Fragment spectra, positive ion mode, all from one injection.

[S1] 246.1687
peaks = {71.0487: (17, "C4H7O+"), 83.0850: (6, "C6H11+"), 84.0439: 16, 95.0850: (17, "C7H11+"), 98.0595: 26, 116.0699: 44, 123.0799: (7, "C8H11O+"), 125.0589: (20, "C7H9O2+"), 144.0647: 93, 147.1159: (7, "C11H15+ (CH9NO4 lost)"), 158.0805: (19, "C7H12NO3+ (C5H12O lost)"), 165.1263: (10, "C11H17O+ (CH7NO3 lost)"), 172.1320: (6, "C9H18NO2+ (C3H6O2 lost)"), 176.0908: (43, "C7H14NO4+ (C5H10 lost)"), 183.1372: (6, "C11H19O2+ (CH5NO2 lost)"), 186.0902: 26, 186.1111: (13, "C9H16NO3+ (C3H8O lost)"), 186.1476: (20, "C10H20NO2+ (C2H4O2 lost)"), 193.1213: (38, "C12H17O2+ (2 H2O + NH3 lost)"), 211.1317: (100, "C12H19O3+ (H2O + NH3 lost)"), 214.1058: 12, 246.1649: 5}
Assignment: Composition C12H24NO4+; not identified further. Estimated probability 0.99. Eluted at 4.4 min.

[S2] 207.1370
peaks = {84.9592: 14, 105.0694: (6, "C8H9+"), 107.0849: (8, "C8H11+"), 109.0642: (9, "C7H9O+ (C6H10O lost)"), 119.0850: (5, "C9H11+ (C4H8O2 lost)"), 121.1003: (4, "C9H13+ (C4H6O2 lost)"), 123.0798: (11, "C8H11O+ (C5H8O lost)"), 137.0451: 4, 143.9961: 6, 147.0797: (8, "C10H11O+ (C3H8O lost)"), 147.1160: (8, "C11H15+ (C2H4O2 lost)"), 149.0953: (16, "C10H13O+ (C3H6O lost)"), 151.0746: (100, "C9H11O2+ (C4H8 lost)"), 161.0949: (4, "C11H13O+ (C2H6O lost)"), 162.1266: 8, 165.1264: (6, "C11H17O+ (C2H2O lost)"), 175.0745: 4, 180.1374: 9, 184.9683: 9, 189.1267: (6, "C13H17O+ (H2O lost)"), 190.1578: 4, 207.1371: (21, "C13H19O2+ precursor")}
Assignment: Composition C13H19O2+; not identified further. Estimated probability 1.00. Eluted at 4.8 min.

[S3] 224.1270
peaks = {58.0651: (9, "C3H8N+"), 60.0807: (6, "C3H10N+"), 73.0645: 1, 79.0538: (7, "C6H7+"), 83.0486: 1, 91.0535: (2, "C7H7+"), 93.0694: (22, "C7H9+"), 95.0486: 1, 101.9495: 1, 111.0798: 1, 119.0485: (2, "C8H7O+"), 121.0640: (15, "C8H9O+"), 155.9738: 2, 165.0537: (41, "C9H9O3+ (C3H9N lost)"), 165.0903: 1, 179.1055: (2, "C11H15O2+ (CH3NO lost)"), 182.9012: 1, 200.9714: 2, 206.1155: (3, "C12H16NO2+ (H2O lost)"), 206.1526: 1, 207.1004: 1, 224.1267: (100, "C12H18NO3+ precursor")}
Assignment: Composition C12H18NO3+; not identified further. Estimated probability 1.00. Eluted at 4.5 min.

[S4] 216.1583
peaks = {67.0540: 3, 71.0488: (4, "C4H7O+"), 79.0537: 3, 81.0694: (8, "C6H9+"), 84.0440: 4, 93.0693: (4, "C7H9+"), 100.0751: 4, 101.0783: 3, 107.0849: 4, 121.1004: (6, "C9H13+ (C2H9NO3 lost)"), 125.0954: 4, 138.1269: (6, "C9H16N+ (C2H6O3 lost)"), 139.1111: (4, "C9H15O+ (C2H7NO2 lost)"), 148.1112: 4, 149.0954: (5, "C10H13O+ (CH9NO2 lost)"), 166.1216: (42, "C10H16NO+ (CH6O2 lost)"), 167.1055: (4, "C10H15O2+ (CH7NO lost)"), 184.1322: (100, "C10H18NO2+ (CH4O lost)"), 192.9762: 11, 198.1477: (6, "C11H20NO2+ (H2O lost)"), 210.9873: 3, 216.1566: (34, "C11H22NO3+ precursor")}
Assignment: Likely formula C11H21NO3 ([M+H]+, ion C11H22NO3+). Estimated probability 0.90. Eluted at 4.4 min.

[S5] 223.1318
peaks = {55.0179: (25, "C3H3O+"), 58.0651: 7, 93.0694: (14, "C7H9+"), 107.0849: (5, "C8H11+"), 109.1006: (18, "C8H13+"), 111.0798: (27, "C7H11O+"), 121.0642: (12, "C8H9O+"), 121.1004: (9, "C9H13+"), 123.0796: (9, "C8H11O+"), 135.1161: (11, "C10H15+ (C3H4O3 lost)"), 137.0954: (48, "C9H13O+ (C4H6O2 lost)"), 149.0953: (11, "C10H13O+ (C3H6O2 lost)"), 149.1317: (7, "C11H17+ (C2H2O3 lost)"), 151.1109: (6, "C10H15O+ (C3H4O2 lost)"), 159.1159: (14, "C12H15+ (CH2O2 + H2O lost)"), 163.1107: (28, "C11H15O+ (C2H4O2 lost)"), 165.0537: (21, "C9H9O3+ (C4H10 lost)"), 177.1264: (52, "C12H17O+ (CH2O2 lost)"), 187.1107: (13, "C13H15O+ (2 H2O lost)"), 191.1253: 10, 205.1212: (100, "C13H17O2+ (H2O lost)"), 223.1311: (76, "C13H19O3+ precursor")}
Assignment: Composition C13H19O3+; not identified further. Estimated probability 1.00. Eluted at 4.8 min.

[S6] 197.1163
peaks = {91.0537: (2, "C7H7+"), 93.0693: (7, "C7H9+"), 95.0485: (2, "C6H7O+"), 105.0693: (3, "C8H9+ (C3H8O3 lost)"), 107.0849: (27, "C8H11+ (C3H6O3 lost)"), 109.0641: (1, "C7H9O+ (C4H8O2 lost)"), 109.1006: (2, "C8H13+ (C3H4O3 lost)"), 119.0849: (3, "C9H11+ (C2H6O3 lost)"), 121.0641: (3, "C8H9O+ (C3H8O2 lost)"), 123.0433: (1, "C7H7O2+ (C4H10O lost)"), 123.1160: (1, "C9H15+ (C2H2O3 lost)"), 133.1004: (24, "C10H13+ (CH2O2 + H2O lost)"), 135.1160: (49, "C10H15+ (CH2O3 lost)"), 137.0591: (1, "C8H9O2+ (C3H8O lost)"), 137.0954: (3, "C9H13O+ (C2H4O2 lost)"), 151.1109: (4, "C10H15O+ (CH2O2 lost)"), 161.0951: (23, "C11H13O+ (2 H2O lost)"), 179.1056: (94, "C11H15O2+ (H2O lost)"), 180.1092: 1, 197.1161: (100, "C11H17O3+ precursor")}
Assignment: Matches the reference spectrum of Loliolide. Formula C11H16O3, ion [M+H]+, structure CC1(C)CC(O)CC2(C)OC(=O)C=C12. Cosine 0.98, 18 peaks. Eluted at 4.6 min.

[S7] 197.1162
peaks = {73.9885: 2, 81.0696: (3, "C6H9+"), 91.0539: (3, "C7H7+"), 93.0695: (8, "C7H9+"), 95.0485: (4, "C6H7O+"), 105.0693: (4, "C8H9+ (C3H8O3 lost)"), 107.0849: (25, "C8H11+ (C3H6O3 lost)"), 109.0643: (3, "C7H9O+ (C4H8O2 lost)"), 109.1006: (4, "C8H13+ (C3H4O3 lost)"), 119.0848: (4, "C9H11+ (C2H6O3 lost)"), 121.0642: (5, "C8H9O+ (C3H8O2 lost)"), 123.0434: (3, "C7H7O2+ (C4H10O lost)"), 123.0800: (3, "C8H11O+ (C3H6O2 lost)"), 124.0750: 13, 133.1004: (28, "C10H13+ (CH2O2 + H2O lost)"), 135.1161: (48, "C10H15+ (CH2O3 lost)"), 137.0953: (6, "C9H13O+ (C2H4O2 lost)"), 138.0908: 3, 151.1112: (6, "C10H15O+ (CH2O2 lost)"), 161.0951: (23, "C11H13O+ (2 H2O lost)"), 179.1057: (90, "C11H15O2+ (H2O lost)"), 197.1161: (100, "C11H17O3+ precursor")}
Assignment: Loliolide, C11H16O3, [M+H]+, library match (level 2). SMILES CC1(C)CC(O)CC2(C)OC(=O)C=C12. Class: Benzofurans. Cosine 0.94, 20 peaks. Eluted at 4.6 min.

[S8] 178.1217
peaks = {58.0643: (14, "C3H8N+"), 59.0722: 1, 88.0210: 2, 91.0537: (7, "C7H7+ (C4H9NO lost)"), 93.0694: (4, "C7H9+ (C4H7NO lost)"), 95.0487: 1, 105.0694: (3, "C8H9+ (C3H7NO lost)"), 107.0849: (10, "C8H11+ (C3H5NO lost)"), 109.1006: 1, 119.0485: (37, "C8H7O+ (C3H9N lost)"), 119.0848: (2, "C9H11+ (C2H5NO lost)"), 121.0642: (2, "C8H9O+ (C3H7N lost)"), 133.1004: (18, "C10H13+ (CH3NO lost)"), 135.1162: 1, 136.0750: (2, "C8H10NO+ (C3H6 lost)"), 137.0592: 1, 137.0953: 1, 150.0896: 1, 151.1111: (2, "C10H15O+ (HCN lost)"), 160.0749: 1, 161.0952: (10, "C11H13O+ (NH3 lost)"), 178.1217: (100, "C11H16NO+ precursor")}
Assignment: Composition C11H16NO+; not identified further. Estimated probability 1.00. Eluted at 4.6 min.
Candidates for C11H16NO [M]+, with the chance of each: (3-formylphenyl)methyl-trimethylazanium, C[N+](C)(C)Cc1cccc(C=O)c1, p=0.08; (2-formylphenyl)methyl-trimethylazanium, C[N+](C)(C)Cc1ccccc1C=O, p=0.05; none of these, p=0.87

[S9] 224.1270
peaks = {58.0651: (9, "C3H8N+"), 60.0807: (5, "C3H10N+"), 72.0986: 3, 79.0538: (6, "C6H7+"), 91.0536: (2, "C7H7+"), 93.0694: (20, "C7H9+"), 101.9493: 1, 110.0594: 1, 119.0485: (2, "C8H7O+"), 121.0641: (18, "C8H9O+"), 136.0748: (3, "C8H10NO+ (C4H8O2 lost)"), 155.9736: 2, 161.0951: 1, 164.0695: (3, "C9H10NO2+ (C3H8O lost)"), 164.1425: 1, 165.0537: (38, "C9H9O3+ (C3H9N lost)"), 182.9005: 1, 200.9715: 2, 206.1155: (2, "C12H16NO2+ (H2O lost)"), 206.1529: 3, 210.0386: 7, 224.1266: (100, "C12H18NO3+ precursor")}
Assignment: Composition C12H18NO3+; not identified further. Estimated probability 1.00. Eluted at 4.6 min.

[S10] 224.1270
peaks = {58.0651: (9, "C3H8N+"), 60.0807: (7, "C3H10N+"), 79.0538: (7, "C6H7+"), 91.0537: (2, "C7H7+"), 93.0694: (22, "C7H9+"), 99.0436: 1, 119.0486: (2, "C8H7O+"), 121.0641: (16, "C8H9O+"), 123.0796: 1, 155.9735: 2, 156.9817: 1, 164.0696: (5, "C9H10NO2+ (C3H8O lost)"), 165.0537: (39, "C9H9O3+ (C3H9N lost)"), 177.9557: 1, 179.1420: 1, 182.1157: 1, 182.9016: 1, 200.9713: 2, 206.1164: (2, "C12H16NO2+ (H2O lost)"), 206.1528: 2, 207.1360: 1, 224.1268: (100, "C12H18NO3+ precursor")}
Assignment: Composition C12H18NO3+; not identified further. Estimated probability 1.00. Eluted at 4.7 min.

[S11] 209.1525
peaks = {71.0488: (41, "C4H7O+"), 85.0643: (14, "C5H9O+"), 93.0694: (18, "C7H9+"), 95.0849: (12, "C7H11+"), 99.0435: (35, "C5H7O2+"), 99.0800: (12, "C6H11O+"), 107.0850: (17, "C8H11+"), 109.0642: (11, "C7H9O+"), 109.1006: (26, "C8H13+"), 119.0849: (11, "C9H11+ (C4H10O2 lost)"), 121.1004: (16, "C9H13+ (C4H8O2 lost)"), 123.0797: (100, "C8H11O+ (C5H10O lost)"), 131.0848: (10, "C10H11+ (C3H10O2 lost)"), 133.1005: (35, "C10H13+ (C3H8O2 lost)"), 135.0797: (13, "C9H11O+ (C4H10O lost)"), 149.1318: (22, "C11H17+ (C2H4O2 lost)"), 151.1109: (77, "C10H15O+ (C3H6O lost)"), 153.0900: (11, "C9H13O2+ (C4H8 lost)"), 167.1422: (18, "C11H19O+ (C2H2O lost)"), 173.1315: (16, "C13H17+ (2 H2O lost)"), 191.1411: (19, "C13H19O+ (H2O lost)"), 209.1504: (22, "C13H21O2+ precursor")}
Assignment: Composition C13H21O2+; not identified further. Estimated probability 1.00. Eluted at 4.6 min.

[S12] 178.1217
peaks = {58.0651: (5, "C3H8N+"), 59.0728: 1, 88.0209: 1, 91.0537: (2, "C7H7+ (C4H9NO lost)"), 119.0485: (13, "C8H7O+ (C3H9N lost)"), 133.1003: (1, "C10H13+ (CH3NO lost)"), 160.0748: 1, 161.0949: (1, "C11H13O+ (NH3 lost)"), 162.1267: 2, 163.0982: (2, "C10H13NO+•"), 178.1216: (100, "C11H16NO+ precursor")}
Assignment: Composition C11H16NO+; not identified further. Estimated probability 1.00. Eluted at 4.6 min.
Candidates for C11H16NO [M]+, with the chance of each: (3-formylphenyl)methyl-trimethylazanium, C[N+](C)(C)Cc1cccc(C=O)c1, p=0.17; (2-formylphenyl)methyl-trimethylazanium, C[N+](C)(C)Cc1ccccc1C=O, p=0.17; trimethyl(phenacyl)azanium, C[N+](C)(C)CC(=O)c1ccccc1, p=0.16; (4-formylphenyl)methyl-trimethylazanium, C[N+](C)(C)Cc1ccc(C=O)cc1, p=0.04; none of these, p=0.46

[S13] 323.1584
peaks = {72.9107: 1, 72.9150: 5, 84.0439: (19, "C4H6NO+"), 99.0435: 1, 116.0701: 3, 120.0801: (100, "C8H10N+"), 121.0638: (6, "C8H9O+"), 131.0483: 3, 144.0649: (9, "C6H10NO3+"), 163.0742: (5, "C10H11O2+"), 180.1009: (77, "C10H14NO2+"), 186.0905: 3, 189.1014: 2, 207.0986: 5, 246.1110: (7, "C14H16NO3+ (C2H7NO2 lost)"), 287.1750: 4, 291.1321: 1, 305.1342: 6, 305.1882: 14, 305.2237: 1, 306.1320: (9, "C16H20NO5+ (NH3 lost)")}
Assignment: Composition C16H23N2O5+; not identified further. Likely class: Carboxylic acids and derivatives. Estimated probability 1.00. Eluted at 4.5 min.

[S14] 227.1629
peaks = {69.0332: (5, "C4H5O+"), 71.0488: (17, "C4H7O+"), 85.0643: (5, "C5H9O+"), 93.0693: (7, "C7H9+"), 95.0850: (5, "C7H11+"), 99.0435: (9, "C5H7O2+"), 99.0799: (9, "C6H11O+"), 107.0849: (8, "C8H11+"), 109.1006: (100, "C8H13+"), 121.1005: (8, "C9H13+"), 123.0797: (27, "C8H11O+"), 123.1161: (5, "C9H15+"), 125.0954: (22, "C8H13O+"), 127.1110: (47, "C8H15O+"), 133.1004: (10, "C10H13+ (C3H10O3 lost)"), 149.1317: (13, "C11H17+ (C2H6O3 lost)"), 151.1109: (28, "C10H15O+ (C3H8O2 lost)"), 167.1420: (9, "C11H19O+ (C2H4O2 lost)"), 169.1214: (5, "C10H17O2+ (C3H6O lost)"), 173.1316: (9, "C13H17+ (3 H2O lost)"), 191.1419: (11, "C13H19O+ (2 H2O lost)"), 209.1521: (25, "C13H21O2+ (H2O lost)")}
Assignment: Composition C13H23O3+; not identified further. Estimated probability 1.00. Eluted at 4.6 min.

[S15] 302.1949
peaks = {95.0848: (5, "C7H11+"), 99.0435: (6, "C5H7O2+"), 107.0850: (5, "C8H11+"), 121.1006: (9, "C9H13+"), 123.0797: (6, "C8H11O+"), 128.0700: 25, 139.1111: (5, "C9H15O+"), 149.0954: (7, "C10H13O+"), 158.1167: (5, "C8H16NO2+"), 163.1107: (5, "C11H15O+"), 167.1057: (20, "C10H15O2+"), 172.1324: (15, "C9H18NO2+"), 185.1166: (10, "C10H17O3+"), 191.1055: (10, "C12H15O2+"), 207.1369: (5, "C13H19O2+ (C2H9NO3 lost)"), 209.1161: (79, "C12H17O3+ (C3H11NO2 lost)"), 226.1789: (6, "C13H24NO2+ (C2H4O3 lost)"), 231.1379: 7, 249.1471: (30, "C15H21O3+ (2 H2O + NH3 lost)"), 267.1577: (100, "C15H23O4+ (H2O + NH3 lost)"), 284.2228: 7, 285.1679: (9, "C15H25O5+ (NH3 lost)")}
Assignment: Composition C15H28NO5+; not identified further. Estimated probability 1.00. Eluted at 4.8 min.

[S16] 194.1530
peaks = {135.0433: 3, 148.1111: (5, "C10H14N+ (C2H6O lost)"), 166.1217: (5, "C10H16NO+ (C2H4 lost)"), 176.1424: (100, "C12H18N+ (H2O lost)"), 177.1462: 3, 194.1529: (14, "C12H20NO+ precursor")}
Assignment: Composition C12H20NO+; not identified further. Estimated probability 1.00. Eluted at 4.4 min.

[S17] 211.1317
peaks = {71.0488: (41, "C4H7O+"), 81.0694: (22, "C6H9+"), 93.0695: (15, "C7H9+"), 95.0850: (59, "C7H11+"), 97.0643: (20, "C6H9O+"), 99.0799: (14, "C6H11O+"), 121.0641: (14, "C8H9O+ (C4H10O2 lost)"), 121.1005: (24, "C9H13+ (C3H6O3 lost)"), 123.0797: (20, "C8H11O+ (C4H8O2 lost)"), 125.0591: (100, "C7H9O2+ (C5H10O lost)"), 125.0953: (20, "C8H13O+ (C4H6O2 lost)"), 133.1006: (14, "C10H13+ (C2H6O3 lost)"), 147.1160: (15, "C11H15+ (CH2O2 + H2O lost)"), 151.0746: (17, "C9H11O2+ (C3H8O lost)"), 151.1109: (15, "C10H15O+ (C2H4O2 lost)"), 165.1265: (38, "C11H17O+ (CH2O2 lost)"), 175.1109: (19, "C12H15O+ (2 H2O lost)"), 179.1533: 99, 183.1368: (22, "C11H19O2+ (CO lost)"), 193.1212: (68, "C12H17O2+ (H2O lost)"), 193.1690: 34, 211.1305: (30, "C12H19O3+ precursor")}
Assignment: Composition C12H19O3+; not identified further. Estimated probability 1.00. Eluted at 4.5 min.
Candidates for C12H18O3 [M+H]+, with the chance of each: Pestatheranone A, CCCC(=O)CCCC1=C(C)C(=O)OC1, p=0.15; none of these, p=0.85

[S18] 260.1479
peaks = {81.0695: 3, 93.0693: 2, 95.0850: (6, "C7H11+"), 99.0435: (15, "C5H7O2+"), 119.0849: (17, "C9H11+"), 123.0797: (28, "C8H11O+"), 125.0589: 4, 127.0745: 4, 137.0954: (5, "C9H13O+"), 141.0899: 3, 147.0795: (9, "C10H11O+"), 155.1056: (8, "C9H15O2+"), 165.0900: (28, "C10H13O2+ (C2H9NO3 lost)"), 183.1006: (100, "C10H15O3+ (C2H7NO2 lost)"), 211.0948: 1, 225.1100: 2, 236.9482: 1, 243.1215: (11, "C12H19O5+ (NH3 lost)")}
Assignment: Composition C12H22NO5+; not identified further. Estimated probability 1.00. Eluted at 4.5 min.

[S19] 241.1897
peaks = {71.0487: 4, 81.0694: 4, 99.0435: (30, "C5H7O2+"), 101.1068: 3, 107.0849: (7, "C8H11+"), 109.0643: (5, "C7H9O+"), 112.0750: 3, 115.1223: (100, "C6H15N2+"), 123.0797: (5, "C8H11O+"), 125.0953: (7, "C8H13O+"), 127.0746: (12, "C7H11O2+"), 149.0954: 3, 163.1108: 4, 165.0900: 3, 167.1054: 3, 181.0851: 3, 183.1008: 4, 195.1005: 4, 205.1210: 3, 223.0948: 6, 223.1297: 5, 241.1896: (92, "C13H25N2O2+ precursor")}
Assignment: Composition C13H25N2O2+; not identified further. Estimated probability 0.92. Eluted at 4.6 min.

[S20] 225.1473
peaks = {71.0488: (15, "C4H7O+"), 95.0849: (14, "C7H11+"), 99.0435: (100, "C5H7O2+"), 107.0849: (28, "C8H11+"), 109.0642: (28, "C7H9O+"), 119.0848: (10, "C9H11+"), 121.1005: (20, "C9H13+"), 123.0797: (28, "C8H11O+"), 123.1161: (19, "C9H15+"), 125.0953: (10, "C8H13O+"), 147.1160: (27, "C11H15+ (C2H6O3 lost)"), 149.0953: (20, "C10H13O+ (C3H8O2 lost)"), 161.1316: (10, "C12H17+ (CH2O2 + H2O lost)"), 165.1264: (46, "C11H17O+ (C2H4O2 lost)"), 166.0571: 11, 167.1057: (35, "C10H15O2+ (C3H6O lost)"), 179.1420: (56, "C12H19O+ (CH2O2 lost)"), 183.1370: (43, "C11H19O2+ (C2H2O lost)"), 189.1263: (23, "C13H17O+ (2 H2O lost)"), 207.1367: (61, "C13H19O2+ (H2O lost)"), 207.1843: 19, 225.1481: (35, "C13H21O3+ precursor")}
Assignment: Composition C13H21O3+; not identified further. Estimated probability 1.00. Eluted at 4.7 min.

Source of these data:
Source given for the study: environmental samples
Sample metadata: method: laboratory 30; material: algae extract; extract: PPL solid-phase extraction
Dataset: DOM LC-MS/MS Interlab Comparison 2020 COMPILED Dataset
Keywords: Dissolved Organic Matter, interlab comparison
